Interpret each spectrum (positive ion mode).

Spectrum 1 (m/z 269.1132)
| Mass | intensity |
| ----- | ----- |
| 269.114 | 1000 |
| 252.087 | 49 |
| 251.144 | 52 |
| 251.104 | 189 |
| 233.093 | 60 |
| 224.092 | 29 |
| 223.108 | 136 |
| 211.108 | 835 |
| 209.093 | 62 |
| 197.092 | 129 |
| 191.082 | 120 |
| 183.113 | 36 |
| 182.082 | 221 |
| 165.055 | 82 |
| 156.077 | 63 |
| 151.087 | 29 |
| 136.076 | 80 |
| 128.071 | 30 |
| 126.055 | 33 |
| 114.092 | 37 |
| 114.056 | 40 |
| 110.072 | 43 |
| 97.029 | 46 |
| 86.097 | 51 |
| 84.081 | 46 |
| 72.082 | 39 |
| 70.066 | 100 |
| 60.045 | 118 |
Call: The ion is C12H17N2O5+. Likely class: Carboxylic acids and derivatives. RT 316 s.
Fragment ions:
60.045 C2H6NO+
70.066 C4H8N+
72.082 C4H10N+
84.081 C5H10N+
86.097 C5H12N+
97.029 C5H5O2+
114.056 C5H8NO2+
114.092 C6H12NO+
136.076 C8H10NO+
165.055 C9H9O3+
182.082 C9H12NO3+
183.113 C9H15N2O2+
191.082 C10H11N2O2+
197.092 C9H13N2O3+
209.093 C10H13N2O3+
211.108 C10H15N2O3+
223.108 C11H15N2O3+
233.093 C12H13N2O3+
251.104 C12H15N2O4+
252.087 C12H14NO5+
269.114 C12H17N2O5+ precursor

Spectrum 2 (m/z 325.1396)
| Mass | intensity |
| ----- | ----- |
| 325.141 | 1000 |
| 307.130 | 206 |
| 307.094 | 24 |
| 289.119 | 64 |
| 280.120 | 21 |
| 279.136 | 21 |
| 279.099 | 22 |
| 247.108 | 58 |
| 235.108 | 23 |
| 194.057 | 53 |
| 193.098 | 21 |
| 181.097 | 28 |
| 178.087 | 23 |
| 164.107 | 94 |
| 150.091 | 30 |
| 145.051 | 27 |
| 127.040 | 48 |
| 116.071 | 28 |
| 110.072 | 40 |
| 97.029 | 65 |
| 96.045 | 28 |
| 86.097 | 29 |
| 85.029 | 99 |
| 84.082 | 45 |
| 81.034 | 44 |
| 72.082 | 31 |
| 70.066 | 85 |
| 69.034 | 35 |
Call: Tentative composition C15H21N2O6+. RT 306 s.
Fragment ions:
69.034 C4H5O+
70.066 C4H8N+
72.082 C4H10N+
81.034 C5H5O+
84.082 C5H10N+
85.029 C4H5O2+
86.097 C5H12N+
96.045 C5H6NO+
97.029 C5H5O2+
116.071 C5H10NO2+
127.040 C6H7O3+
145.051 C6H9O4+
150.091 C9H12NO+
164.107 C10H14NO+
178.087 C10H12NO2+
193.098 C10H13N2O2+
235.108 C12H15N2O3+
247.108 C13H15N2O3+
279.099 C13H15N2O5+
279.136 C14H19N2O4+
280.120 C14H18NO5+
289.119 C15H17N2O4+
307.130 C15H19N2O5+
325.141 C15H21N2O6+ precursor

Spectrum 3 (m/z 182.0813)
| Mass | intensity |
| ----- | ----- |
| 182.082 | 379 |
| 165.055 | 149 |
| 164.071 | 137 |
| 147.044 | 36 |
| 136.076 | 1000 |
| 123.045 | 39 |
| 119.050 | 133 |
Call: The ion is C9H12NO3+. Likely class: Carboxylic acids and derivatives. RT 320 s.
Fragment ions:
119.050 C8H7O+
136.076 C8H10NO+
164.071 C9H10NO2+
165.055 C9H9O3+
182.082 C9H12NO3+ precursor

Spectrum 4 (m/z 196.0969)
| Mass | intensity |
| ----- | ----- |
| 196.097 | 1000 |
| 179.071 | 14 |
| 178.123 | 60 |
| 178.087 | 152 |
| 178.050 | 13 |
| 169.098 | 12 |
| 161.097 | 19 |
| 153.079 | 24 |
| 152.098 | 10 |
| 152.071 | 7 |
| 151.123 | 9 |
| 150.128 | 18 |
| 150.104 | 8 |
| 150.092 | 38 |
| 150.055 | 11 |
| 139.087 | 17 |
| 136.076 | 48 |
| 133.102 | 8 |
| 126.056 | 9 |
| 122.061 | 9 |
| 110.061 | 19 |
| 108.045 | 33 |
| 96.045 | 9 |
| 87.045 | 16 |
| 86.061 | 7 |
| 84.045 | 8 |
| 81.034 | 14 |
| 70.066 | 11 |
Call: The ion is C10H14NO3+. RT 310 s.
Fragment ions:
70.066 C4H8N+
81.034 C5H5O+
84.045 C4H6NO+
86.061 C4H8NO+
87.045 C4H7O2+
96.045 C5H6NO+
108.045 C6H6NO+
110.061 C6H8NO+
122.061 C7H8NO+
126.056 C6H8NO2+
136.076 C8H10NO+
150.055 C8H8NO2+
150.092 C9H12NO+
152.071 C8H10NO2+
153.079 C8H11NO2+•
178.087 C10H12NO2+
179.071 C10H11O3+
196.097 C10H14NO3+ precursor

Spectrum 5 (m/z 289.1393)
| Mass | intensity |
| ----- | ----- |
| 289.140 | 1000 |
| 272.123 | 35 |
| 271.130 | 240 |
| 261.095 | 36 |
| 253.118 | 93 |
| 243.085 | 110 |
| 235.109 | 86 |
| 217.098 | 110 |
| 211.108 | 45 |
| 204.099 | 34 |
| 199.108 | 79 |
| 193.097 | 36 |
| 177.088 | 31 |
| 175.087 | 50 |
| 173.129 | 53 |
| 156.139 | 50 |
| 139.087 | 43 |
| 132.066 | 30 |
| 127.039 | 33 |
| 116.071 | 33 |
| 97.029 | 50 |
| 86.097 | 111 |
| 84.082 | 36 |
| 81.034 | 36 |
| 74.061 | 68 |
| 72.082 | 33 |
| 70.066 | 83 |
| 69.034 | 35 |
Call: The ion is C12H21N2O6+. RT 305 s.
Fragment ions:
69.034 C4H5O+
70.066 C4H8N+
72.082 C4H10N+
74.061 C3H8NO+
81.034 C5H5O+
84.082 C5H10N+
86.097 C5H12N+
97.029 C5H5O2+
116.071 C5H10NO2+
127.039 C6H7O3+
132.066 C5H10NO3+
139.087 C7H11N2O+
156.139 C9H18NO+
173.129 C8H17N2O2+
175.087 C10H11N2O+
177.088 C6H13N2O4+
193.097 C10H13N2O2+
199.108 C9H15N2O3+
211.108 C10H15N2O3+
217.098 C12H13N2O2+
235.109 C12H15N2O3+
271.130 C12H19N2O5+
289.140 C12H21N2O6+ precursor

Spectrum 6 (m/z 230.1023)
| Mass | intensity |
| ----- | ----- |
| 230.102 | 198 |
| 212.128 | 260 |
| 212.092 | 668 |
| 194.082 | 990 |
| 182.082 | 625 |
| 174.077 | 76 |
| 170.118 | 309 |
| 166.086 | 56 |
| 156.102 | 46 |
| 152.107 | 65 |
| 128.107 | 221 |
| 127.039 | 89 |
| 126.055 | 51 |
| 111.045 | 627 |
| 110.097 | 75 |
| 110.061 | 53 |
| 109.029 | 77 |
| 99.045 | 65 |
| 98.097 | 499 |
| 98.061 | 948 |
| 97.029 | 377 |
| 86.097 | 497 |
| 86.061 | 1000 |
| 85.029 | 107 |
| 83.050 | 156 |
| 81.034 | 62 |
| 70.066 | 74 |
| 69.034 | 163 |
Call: The ion is C10H16NO5+. RT 303 s.
Fragment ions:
69.034 C4H5O+
70.066 C4H8N+
81.034 C5H5O+
83.050 C5H7O+
85.029 C4H5O2+
86.061 C4H8NO+
86.097 C5H12N+
97.029 C5H5O2+
98.061 C5H8NO+
98.097 C6H12N+
99.045 C5H7O2+
109.029 C6H5O2+
110.061 C6H8NO+
110.097 C7H12N+
111.045 C6H7O2+
126.055 C6H8NO2+
127.039 C6H7O3+
128.107 C7H14NO+
152.107 C9H14NO+
156.102 C8H14NO2+
166.086 C9H12NO2+
174.077 C7H12NO4+
182.082 C9H12NO3+
194.082 C10H12NO3+
212.092 C10H14NO4+
230.102 C10H16NO5+ precursor

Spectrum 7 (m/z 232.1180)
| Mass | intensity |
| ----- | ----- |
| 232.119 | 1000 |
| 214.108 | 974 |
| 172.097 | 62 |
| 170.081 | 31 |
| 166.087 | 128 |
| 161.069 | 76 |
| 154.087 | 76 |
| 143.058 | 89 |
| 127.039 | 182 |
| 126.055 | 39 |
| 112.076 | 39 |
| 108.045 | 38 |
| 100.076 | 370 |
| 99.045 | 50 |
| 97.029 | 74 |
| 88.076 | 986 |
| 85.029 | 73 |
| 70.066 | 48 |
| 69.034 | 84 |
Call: The ion is C10H18NO5+. RT 301 s.
Fragment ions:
69.034 C4H5O+
70.066 C4H8N+
85.029 C4H5O2+
88.076 C4H10NO+
97.029 C5H5O2+
99.045 C5H7O2+
100.076 C5H10NO+
126.055 C6H8NO2+
127.039 C6H7O3+
154.087 C8H12NO2+
166.087 C9H12NO2+
172.097 C8H14NO3+
214.108 C10H16NO4+
232.119 C10H18NO5+ precursor

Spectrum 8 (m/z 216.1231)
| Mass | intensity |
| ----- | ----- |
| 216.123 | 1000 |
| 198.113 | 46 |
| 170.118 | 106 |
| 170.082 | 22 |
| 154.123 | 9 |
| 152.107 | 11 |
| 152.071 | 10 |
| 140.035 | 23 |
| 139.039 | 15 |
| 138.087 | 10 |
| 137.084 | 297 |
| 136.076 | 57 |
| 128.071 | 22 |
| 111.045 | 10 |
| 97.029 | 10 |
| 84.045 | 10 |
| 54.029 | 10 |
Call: The ion is C10H18NO4+. RT 309 s.
Fragment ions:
128.071 C6H10NO2+
136.076 C8H10NO+
137.084 C8H11NO+•
139.039 C7H7O3+
170.082 C8H12NO3+
170.118 C9H16NO2+
198.113 C10H16NO3+
216.123 C10H18NO4+ precursor

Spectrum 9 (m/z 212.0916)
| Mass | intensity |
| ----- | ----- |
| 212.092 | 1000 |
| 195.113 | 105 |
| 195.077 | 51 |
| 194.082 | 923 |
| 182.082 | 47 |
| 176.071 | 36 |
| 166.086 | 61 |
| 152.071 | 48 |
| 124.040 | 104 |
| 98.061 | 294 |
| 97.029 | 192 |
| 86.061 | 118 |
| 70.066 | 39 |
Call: The ion is C10H14NO4+. RT 303 s.
Fragment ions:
70.066 C4H8N+
86.061 C4H8NO+
97.029 C5H5O2+
98.061 C5H8NO+
124.040 C6H6NO2+
152.071 C8H10NO2+
166.086 C9H12NO2+
182.082 C9H12NO3+
194.082 C10H12NO3+
212.092 C10H14NO4+ precursor

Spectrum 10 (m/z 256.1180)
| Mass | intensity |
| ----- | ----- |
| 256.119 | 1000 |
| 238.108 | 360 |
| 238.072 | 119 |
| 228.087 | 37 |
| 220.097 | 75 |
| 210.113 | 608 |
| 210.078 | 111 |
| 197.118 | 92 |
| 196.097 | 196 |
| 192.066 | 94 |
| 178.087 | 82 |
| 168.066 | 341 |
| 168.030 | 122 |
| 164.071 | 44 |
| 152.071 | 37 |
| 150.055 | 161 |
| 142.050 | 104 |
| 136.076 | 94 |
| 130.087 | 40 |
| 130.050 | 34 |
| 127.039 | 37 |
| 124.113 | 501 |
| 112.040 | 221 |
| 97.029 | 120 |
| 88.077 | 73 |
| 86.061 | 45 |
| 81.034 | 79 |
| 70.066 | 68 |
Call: The ion is C12H18NO5+. Likely class: Carboxylic acids and derivatives. RT 314 s.
Fragment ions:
70.066 C4H8N+
81.034 C5H5O+
86.061 C4H8NO+
88.077 C4H10NO+
97.029 C5H5O2+
112.040 C5H6NO2+
124.113 C8H14N+
127.039 C6H7O3+
130.050 C5H8NO3+
130.087 C6H12NO2+
136.076 C8H10NO+
142.050 C6H8NO3+
150.055 C8H8NO2+
152.071 C8H10NO2+
164.071 C9H10NO2+
168.030 C7H6NO4+
168.066 C8H10NO3+
178.087 C10H12NO2+
192.066 C10H10NO3+
196.097 C10H14NO3+
197.118 C11H17O3+
210.113 C11H16NO3+
220.097 C12H14NO3+
228.087 C10H14NO5+
238.108 C12H16NO4+
256.119 C12H18NO5+ precursor

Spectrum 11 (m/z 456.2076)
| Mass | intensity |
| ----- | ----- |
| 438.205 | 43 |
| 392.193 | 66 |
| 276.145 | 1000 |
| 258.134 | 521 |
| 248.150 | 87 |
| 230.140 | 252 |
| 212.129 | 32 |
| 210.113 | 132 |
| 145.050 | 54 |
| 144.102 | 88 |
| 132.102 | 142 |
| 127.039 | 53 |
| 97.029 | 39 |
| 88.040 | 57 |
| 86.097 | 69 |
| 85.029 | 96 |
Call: Ion C18H34NO12+, likely [M+H]+ of C18H33NO12; structure open. RT 301 s.
Fragment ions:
85.029 C4H5O2+
86.097 C5H12N+
88.040 C3H6NO2+
127.039 C6H7O3+
132.102 C6H14NO2+
144.102 C7H14NO2+
145.050 C6H9O4+
210.113 C11H16NO3+
230.140 C11H20NO4+
248.150 C11H22NO5+
258.134 C12H20NO5+
276.145 C12H22NO6+
392.193 C17H30NO9+
Possible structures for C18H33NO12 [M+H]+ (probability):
CC(C)CC(NCC1(O)OCC(O)C(OC2OC(CO)C(O)C(O)C2O)C1O)C(=O)O (0.23)
CC(C)CC(NCC1(O)OC(CO)C(OC2OC(CO)C(O)C(O)C2O)C1O)C(=O)O (0.13)
none of these (0.64)

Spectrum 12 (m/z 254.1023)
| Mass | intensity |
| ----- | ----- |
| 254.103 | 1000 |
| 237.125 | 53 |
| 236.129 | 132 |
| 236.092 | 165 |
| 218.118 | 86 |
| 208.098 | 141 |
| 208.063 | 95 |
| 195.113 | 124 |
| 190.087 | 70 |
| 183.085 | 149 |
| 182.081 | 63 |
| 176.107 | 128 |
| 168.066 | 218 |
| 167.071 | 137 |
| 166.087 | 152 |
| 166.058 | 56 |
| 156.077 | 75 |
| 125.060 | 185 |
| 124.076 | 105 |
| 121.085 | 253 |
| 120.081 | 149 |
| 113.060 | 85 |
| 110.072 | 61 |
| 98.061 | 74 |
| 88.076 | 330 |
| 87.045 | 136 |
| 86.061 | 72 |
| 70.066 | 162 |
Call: Ion C12H16NO5+, likely [M+H]+ of C12H15NO5; structure open. RT 320 s.
Fragment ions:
70.066 C4H8N+
86.061 C4H8NO+
87.045 C4H7O2+
88.076 C4H10NO+
98.061 C5H8NO+
113.060 C6H9O2+
120.081 C8H10N+
124.076 C7H10NO+
125.060 C7H9O2+
166.087 C9H12NO2+
167.071 C9H11O3+
168.066 C8H10NO3+
176.107 C11H14NO+
182.081 C9H12NO3+
190.087 C11H12NO2+
208.098 C11H14NO3+
236.092 C12H14NO4+
254.103 C12H16NO5+ precursor

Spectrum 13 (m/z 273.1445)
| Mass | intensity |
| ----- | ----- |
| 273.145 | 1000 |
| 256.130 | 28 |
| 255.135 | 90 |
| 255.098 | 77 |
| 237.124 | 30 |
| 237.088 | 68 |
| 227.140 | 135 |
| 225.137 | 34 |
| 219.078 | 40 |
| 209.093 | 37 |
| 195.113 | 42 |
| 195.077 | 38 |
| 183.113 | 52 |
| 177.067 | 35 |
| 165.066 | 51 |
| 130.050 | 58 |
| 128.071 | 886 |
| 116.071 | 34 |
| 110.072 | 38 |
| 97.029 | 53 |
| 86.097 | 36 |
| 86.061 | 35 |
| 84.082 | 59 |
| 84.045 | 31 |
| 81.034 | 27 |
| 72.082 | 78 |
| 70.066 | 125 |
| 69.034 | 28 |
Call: Ion C12H21N2O5+, likely [M+H]+ of C12H20N2O5; structure open. Likely class: Carboxylic acids and derivatives. RT 309 s.
Fragment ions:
70.066 C4H8N+
72.082 C4H10N+
84.082 C5H10N+
86.097 C5H12N+
97.029 C5H5O2+
128.071 C6H10NO2+
130.050 C5H8NO3+
183.113 C9H15N2O2+
195.077 C9H11N2O3+
195.113 C10H15N2O2+
209.093 C10H13N2O3+
227.140 C11H19N2O3+
255.135 C12H19N2O4+
273.145 C12H21N2O5+ precursor

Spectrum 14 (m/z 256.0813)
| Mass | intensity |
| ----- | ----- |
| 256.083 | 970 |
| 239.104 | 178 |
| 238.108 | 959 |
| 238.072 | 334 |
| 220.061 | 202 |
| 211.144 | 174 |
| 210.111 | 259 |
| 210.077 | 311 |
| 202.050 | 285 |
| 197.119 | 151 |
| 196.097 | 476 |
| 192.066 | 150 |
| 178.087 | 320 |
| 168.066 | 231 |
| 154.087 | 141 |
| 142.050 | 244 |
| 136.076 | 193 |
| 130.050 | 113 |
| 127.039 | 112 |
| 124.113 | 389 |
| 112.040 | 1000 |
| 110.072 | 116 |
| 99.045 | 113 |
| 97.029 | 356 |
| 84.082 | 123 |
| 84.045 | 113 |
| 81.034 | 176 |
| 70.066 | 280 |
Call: The ion is C11H14NO6+. RT 317 s.
Fragment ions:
70.066 C4H8N+
81.034 C5H5O+
84.045 C4H6NO+
84.082 C5H10N+
97.029 C5H5O2+
99.045 C5H7O2+
112.040 C5H6NO2+
124.113 C8H14N+
127.039 C6H7O3+
130.050 C5H8NO3+
136.076 C8H10NO+
142.050 C6H8NO3+
154.087 C8H12NO2+
168.066 C8H10NO3+
178.087 C10H12NO2+
192.066 C10H10NO3+
202.050 C11H8NO3+
210.077 C10H12NO4+
220.061 C11H10NO4+
238.072 C11H12NO5+
256.083 C11H14NO6+ precursor

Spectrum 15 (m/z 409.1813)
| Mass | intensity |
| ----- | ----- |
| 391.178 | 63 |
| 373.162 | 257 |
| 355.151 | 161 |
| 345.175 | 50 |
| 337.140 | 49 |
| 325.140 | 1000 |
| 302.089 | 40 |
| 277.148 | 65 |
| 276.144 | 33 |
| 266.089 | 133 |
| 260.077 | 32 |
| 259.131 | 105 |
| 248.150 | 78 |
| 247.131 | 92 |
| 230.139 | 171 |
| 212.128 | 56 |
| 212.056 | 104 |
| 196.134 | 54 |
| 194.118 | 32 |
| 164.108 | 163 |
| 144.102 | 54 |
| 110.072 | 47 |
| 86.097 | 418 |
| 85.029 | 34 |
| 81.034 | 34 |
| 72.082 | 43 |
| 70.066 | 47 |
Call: Ion C16H29N2O10+, likely [M+H]+ of C16H28N2O10; structure open. Likely class: Carboxylic acids and derivatives. RT 302 s.
Fragment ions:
70.066 C4H8N+
72.082 C4H10N+
86.097 C5H12N+
144.102 C7H14NO2+
164.108 C10H14NO+
196.134 C11H18NO2+
212.056 C9H10NO5+
212.128 C11H18NO3+
230.139 C11H20NO4+
247.131 C10H19N2O5+
248.150 C11H22NO5+
259.131 C11H19N2O5+
266.089 C9H16NO8+
325.140 C15H21N2O6+
337.140 C16H21N2O6+
355.151 C16H23N2O7+
373.162 C16H25N2O8+

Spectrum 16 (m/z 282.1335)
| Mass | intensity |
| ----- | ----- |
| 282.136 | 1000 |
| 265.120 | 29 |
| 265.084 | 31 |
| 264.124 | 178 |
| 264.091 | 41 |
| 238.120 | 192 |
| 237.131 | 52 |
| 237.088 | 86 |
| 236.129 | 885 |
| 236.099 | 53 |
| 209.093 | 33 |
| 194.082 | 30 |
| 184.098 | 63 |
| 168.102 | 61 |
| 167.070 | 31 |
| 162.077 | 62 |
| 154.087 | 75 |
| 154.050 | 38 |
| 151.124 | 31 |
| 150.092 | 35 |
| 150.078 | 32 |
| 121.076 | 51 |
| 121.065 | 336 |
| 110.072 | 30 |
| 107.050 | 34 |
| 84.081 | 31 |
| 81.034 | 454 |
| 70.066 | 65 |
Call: The ion is C14H20NO5+. RT 307 s.
Fragment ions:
70.066 C4H8N+
81.034 C5H5O+
121.065 C8H9O+
154.050 C7H8NO3+
154.087 C8H12NO2+
162.077 C6H12NO4+
168.102 C9H14NO2+
184.098 C9H14NO3+
236.129 C13H18NO3+
264.124 C14H18NO4+
282.136 C14H20NO5+ precursor

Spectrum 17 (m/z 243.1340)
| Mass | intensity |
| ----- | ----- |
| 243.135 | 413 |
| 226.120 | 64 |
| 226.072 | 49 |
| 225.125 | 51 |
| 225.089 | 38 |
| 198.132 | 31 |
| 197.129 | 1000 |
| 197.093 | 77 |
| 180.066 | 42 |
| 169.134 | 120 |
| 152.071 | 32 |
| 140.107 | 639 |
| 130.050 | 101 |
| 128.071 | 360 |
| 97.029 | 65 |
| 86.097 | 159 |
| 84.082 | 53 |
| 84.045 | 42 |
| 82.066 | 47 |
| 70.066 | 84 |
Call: Ion C11H19N2O4+, likely [M+H]+ of C11H18N2O4; structure open. Likely class: Carboxylic acids and derivatives. RT 302 s.
Fragment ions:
70.066 C4H8N+
82.066 C5H8N+
84.045 C4H6NO+
84.082 C5H10N+
86.097 C5H12N+
97.029 C5H5O2+
128.071 C6H10NO2+
130.050 C5H8NO3+
140.107 C8H14NO+
169.134 C9H17N2O+
180.066 C9H10NO3+
197.093 C9H13N2O3+
197.129 C10H17N2O2+
225.125 C11H17N2O3+
243.135 C11H19N2O4+ precursor

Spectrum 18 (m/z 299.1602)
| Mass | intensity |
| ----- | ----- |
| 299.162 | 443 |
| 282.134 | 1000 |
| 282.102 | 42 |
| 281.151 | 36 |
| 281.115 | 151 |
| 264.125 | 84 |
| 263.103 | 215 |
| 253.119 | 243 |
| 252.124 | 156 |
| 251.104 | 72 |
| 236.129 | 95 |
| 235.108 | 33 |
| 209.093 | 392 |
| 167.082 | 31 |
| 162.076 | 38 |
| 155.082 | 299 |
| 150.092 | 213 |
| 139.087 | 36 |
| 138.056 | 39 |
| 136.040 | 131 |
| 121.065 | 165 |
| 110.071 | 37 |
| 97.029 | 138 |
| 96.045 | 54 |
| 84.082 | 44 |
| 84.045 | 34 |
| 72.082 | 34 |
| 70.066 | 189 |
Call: The ion is C14H23N2O5+. RT 307 s.
Fragment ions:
70.066 C4H8N+
84.082 C5H10N+
96.045 C5H6NO+
97.029 C5H5O2+
121.065 C8H9O+
136.040 C7H6NO2+
150.092 C9H12NO+
155.082 C7H11N2O2+
209.093 C10H13N2O3+
236.129 C13H18NO3+
251.104 C12H15N2O4+
252.124 C13H18NO4+
253.119 C12H17N2O4+
264.125 C14H18NO4+
282.134 C14H20NO5+
299.162 C14H23N2O5+ precursor

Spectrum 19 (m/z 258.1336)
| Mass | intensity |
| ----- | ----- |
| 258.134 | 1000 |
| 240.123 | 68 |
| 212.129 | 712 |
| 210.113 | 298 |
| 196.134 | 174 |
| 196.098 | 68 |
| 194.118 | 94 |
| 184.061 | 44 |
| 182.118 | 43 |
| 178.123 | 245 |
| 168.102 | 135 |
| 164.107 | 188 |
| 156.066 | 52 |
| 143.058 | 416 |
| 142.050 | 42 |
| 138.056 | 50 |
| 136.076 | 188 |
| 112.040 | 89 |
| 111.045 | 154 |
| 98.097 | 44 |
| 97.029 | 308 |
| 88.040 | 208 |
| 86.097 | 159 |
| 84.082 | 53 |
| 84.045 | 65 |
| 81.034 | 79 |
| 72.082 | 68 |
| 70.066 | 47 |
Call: The ion is C12H20NO5+. Likely class: Carboxylic acids and derivatives. RT 307 s.
Fragment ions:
70.066 C4H8N+
72.082 C4H10N+
81.034 C5H5O+
84.045 C4H6NO+
84.082 C5H10N+
86.097 C5H12N+
88.040 C3H6NO2+
97.029 C5H5O2+
98.097 C6H12N+
111.045 C6H7O2+
112.040 C5H6NO2+
136.076 C8H10NO+
138.056 C7H8NO2+
142.050 C6H8NO3+
156.066 C7H10NO3+
164.107 C10H14NO+
168.102 C9H14NO2+
178.123 C11H16NO+
182.118 C10H16NO2+
184.061 C8H10NO4+
194.118 C11H16NO2+
196.098 C10H14NO3+
196.134 C11H18NO2+
210.113 C11H16NO3+
212.129 C11H18NO3+
240.123 C12H18NO4+
258.134 C12H20NO5+ precursor

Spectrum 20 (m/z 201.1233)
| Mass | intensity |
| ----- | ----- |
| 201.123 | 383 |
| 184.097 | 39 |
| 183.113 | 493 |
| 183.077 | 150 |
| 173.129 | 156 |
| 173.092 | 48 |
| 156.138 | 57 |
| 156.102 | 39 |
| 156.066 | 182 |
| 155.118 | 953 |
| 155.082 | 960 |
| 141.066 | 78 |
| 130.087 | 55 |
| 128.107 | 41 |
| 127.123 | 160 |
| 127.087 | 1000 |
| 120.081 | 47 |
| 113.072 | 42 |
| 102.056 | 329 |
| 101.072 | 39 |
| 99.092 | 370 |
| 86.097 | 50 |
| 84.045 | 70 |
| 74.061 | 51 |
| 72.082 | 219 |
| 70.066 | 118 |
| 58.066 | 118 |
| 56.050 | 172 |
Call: Ion C9H17N2O3+, likely [M+H]+ of C9H16N2O3; structure open. RT 320 s.
Fragment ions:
56.050 C3H6N+
58.066 C3H8N+
70.066 C4H8N+
72.082 C4H10N+
74.061 C3H8NO+
84.045 C4H6NO+
86.097 C5H12N+
99.092 C5H11N2+
102.056 C4H8NO2+
113.072 C5H9N2O+
120.081 C8H10N+
127.087 C6H11N2O+
127.123 C7H15N2+
128.107 C7H14NO+
130.087 C6H12NO2+
141.066 C6H9N2O2+
155.082 C7H11N2O2+
155.118 C8H15N2O+
156.066 C7H10NO3+
173.092 C7H13N2O3+
173.129 C8H17N2O2+
183.113 C9H15N2O2+
201.123 C9H17N2O3+ precursor
Possible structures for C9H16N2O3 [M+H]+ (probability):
3-[(1R)-1-hydroxyethyl]-6-propan-2-ylpiperazine-2,5-dione, CC(C)C1NC(=O)C(C(C)O)NC1=O (0.41)
none of these (0.59)

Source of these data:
Source given for the study: cereal vinegar sediment (food)
Acquired on: Q Exactive HF-X
Extract: 80% methanol
Material: cereal vinegar sediment
Method: positive mode, HSS T3, Q Exactive HF-X
Dataset: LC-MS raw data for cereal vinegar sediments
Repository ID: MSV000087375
